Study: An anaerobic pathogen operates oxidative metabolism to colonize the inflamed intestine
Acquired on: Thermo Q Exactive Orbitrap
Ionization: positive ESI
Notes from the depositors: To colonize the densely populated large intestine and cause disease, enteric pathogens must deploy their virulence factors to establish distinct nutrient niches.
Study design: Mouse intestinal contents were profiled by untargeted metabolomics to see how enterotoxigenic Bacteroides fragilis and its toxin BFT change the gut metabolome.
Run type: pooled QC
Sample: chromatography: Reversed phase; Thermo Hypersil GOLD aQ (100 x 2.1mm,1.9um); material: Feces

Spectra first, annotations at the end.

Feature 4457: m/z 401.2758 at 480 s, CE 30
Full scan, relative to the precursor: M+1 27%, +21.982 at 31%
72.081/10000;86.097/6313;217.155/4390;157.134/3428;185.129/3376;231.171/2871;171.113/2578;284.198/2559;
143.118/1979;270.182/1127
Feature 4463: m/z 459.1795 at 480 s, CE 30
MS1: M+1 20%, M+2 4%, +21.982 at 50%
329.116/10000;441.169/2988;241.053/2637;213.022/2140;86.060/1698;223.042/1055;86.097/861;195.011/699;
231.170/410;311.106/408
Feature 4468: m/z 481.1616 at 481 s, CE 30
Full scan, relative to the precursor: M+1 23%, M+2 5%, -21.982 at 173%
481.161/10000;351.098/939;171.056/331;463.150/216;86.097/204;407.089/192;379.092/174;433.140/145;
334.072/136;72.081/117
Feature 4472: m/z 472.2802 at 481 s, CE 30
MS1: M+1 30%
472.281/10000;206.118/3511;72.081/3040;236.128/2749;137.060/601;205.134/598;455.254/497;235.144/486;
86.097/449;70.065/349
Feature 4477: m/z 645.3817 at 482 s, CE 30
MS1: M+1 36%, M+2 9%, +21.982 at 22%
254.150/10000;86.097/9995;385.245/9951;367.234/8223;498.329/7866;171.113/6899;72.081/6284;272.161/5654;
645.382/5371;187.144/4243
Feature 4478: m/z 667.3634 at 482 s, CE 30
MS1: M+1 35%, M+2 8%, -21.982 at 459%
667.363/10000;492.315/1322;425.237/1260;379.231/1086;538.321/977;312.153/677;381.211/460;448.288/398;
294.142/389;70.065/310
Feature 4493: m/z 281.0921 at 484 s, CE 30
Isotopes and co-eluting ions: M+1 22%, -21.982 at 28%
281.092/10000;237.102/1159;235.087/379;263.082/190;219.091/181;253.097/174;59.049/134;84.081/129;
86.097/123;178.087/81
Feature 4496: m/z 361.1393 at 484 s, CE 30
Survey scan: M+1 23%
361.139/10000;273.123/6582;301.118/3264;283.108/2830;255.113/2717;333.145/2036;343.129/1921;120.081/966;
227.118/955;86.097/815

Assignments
4457 (401.2758): Ion C19H37N4O5+, likely [M+H]+ of C19H36N4O5; structure open. Estimated probability 0.96.
Possible structures for C19H36N4O5 [M+H]+ (probability): CCC(C)C(NC(=O)C(C)N)C(=O)NC(C(=O)NC(C(=O)O)C(C)C)C(C)C 0.29 | CC(C)CC(NC(=O)C(C)N)C(=O)NC(C(=O)NC(C(=O)O)C(C)C)C(C)C (in silico) 0.03 | other 0.68
Annotated peaks: 270.182 = C13H24N3O3+ | 231.171 = C11H23N2O3+ | 217.155 = C10H21N2O3+ | 185.129 = C9H17N2O2+ | 171.113 = C8H15N2O2+ | 157.134 = C8H17N2O+ | 143.118 = C7H15N2O+ | 86.097 = C5H12N+ | 72.081 = C4H10N+
4463 (459.1795): Ion C20H31N2O8S+, likely [M+H]+ of C20H30N2O8S; structure open.
Annotated peaks: 441.169 = C20H29N2O7S+ loss of H2O | 329.116 = C14H21N2O5S+ | 311.106 = C14H19N2O4S+ | 241.053 = C11H13O4S+ | 231.170 = C11H23N2O3+ | 223.042 = C11H11O3S+ | 213.022 = C9H9O4S+ | 195.011 = C9H7O3S+ | 86.097 = C5H12N+ | 86.060 = C4H8NO+
4468 (481.1616): Ion C20H30N2NaO8S+, likely [M+Na]+ of C20H30N2O8S; structure open. Another ion of the same compound would help confirm this.
Annotated peaks: 481.161 = C20H30N2NaO8S+ precursor | 463.150 = C20H28N2NaO7S+ loss of H2O | 433.140 = C19H26N2NaO6S+ loss of CH4O2 | 407.089 = C16H20N2NaO7S+ loss of C4H10O | 351.098 = C14H20N2NaO5S+ | 334.072 = C14H17NNaO5S+ | 171.056 = C5H12N2NaOS+ | 86.097 = C5H12N+ | 72.081 = C4H10N+
4472 (472.2802): Ion formula C26H38N3O5+; adduct and structure open. Class: Phenols.
Annotated peaks: 472.281 = C26H38N3O5+ precursor | 455.254 = C26H35N2O5+ loss of NH3 | 236.128 = C13H18NO3+ | 235.144 = C13H19N2O2+ | 206.118 = C12H16NO2+ | 205.134 = C12H17N2O+ | 137.060 = C8H9O2+ | 86.097 = C5H12N+ | 72.081 = C4H10N+ | 70.065 = C4H8N+
4477 (645.3817): Ion C29H53N6O10+, likely [M+H]+ of C29H52N6O10; structure open. Estimated probability 0.99.
Annotated peaks: 645.382 = C29H53N6O10+ precursor | 272.161 = C12H22N3O4+ | 254.150 = C12H20N3O3+ | 187.144 = C9H19N2O2+ | 171.113 = C8H15N2O2+ | 86.097 = C5H12N+ | 72.081 = C4H10N+
4478 (667.3634): Ion C29H52N6NaO10+, likely [M+Na]+ of C29H52N6O10; structure open. Estimated probability 0.99.
Annotated peaks: 667.363 = C29H52N6NaO10+ precursor | 538.321 = C24H45N5NaO7+ | 448.288 = C20H43NNaO8+ | 294.142 = C12H21N3NaO4+ | 70.065 = C4H8N+
4493 (281.0921): Ion C16H13N2O3+, likely [M+H]+ of C16H12N2O3; structure open. Estimated probability 0.90.
Annotated peaks: 281.092 = C16H13N2O3+ precursor | 263.082 = C16H11N2O2+ loss of H2O | 253.097 = C15H13N2O2+ loss of CO | 237.102 = C15H13N2O+ loss of CO2 | 235.087 = C15H11N2O+ loss of CH2O2 | 219.091 = C15H11N2+ loss of CH2O3
4496 (361.1393): Ion C18H21N2O6+, likely [M+H]+ of C18H20N2O6; structure open. Estimated probability 0.95.
Possible structures for C18H20N2O6 [M+H]+ (probability): CC1=C(CCC(=O)O)C(=Cc2[nH]c(C=O)c(C)c2CCC(=O)O)NC1=O (in silico) 0.09 | Cc1c(-c2[nH]c(C=O)c(CCC(=O)O)c2C)[nH]c(C=O)c1CCC(=O)O (in silico) 0.03 | Cc1c(C=O)[nH]c(-c2[nH]c(C=O)c(C)c2CCC(=O)O)c1CCC(=O)O (in silico) 0.03 | other 0.85
Annotated peaks: 361.139 = C18H21N2O6+ precursor | 343.129 = C18H19N2O5+ loss of H2O | 333.145 = C17H21N2O5+ loss of CO | 301.118 = C16H17N2O4+ loss of C2H4O2 | 283.108 = C16H15N2O3+ loss of C2H6O3 | 273.123 = C15H17N2O3+ loss of C3H4O3 | 255.113 = C15H15N2O2+ | 227.118 = C14H15N2O+ | 120.081 = C8H10N+ | 86.097 = C5H12N+
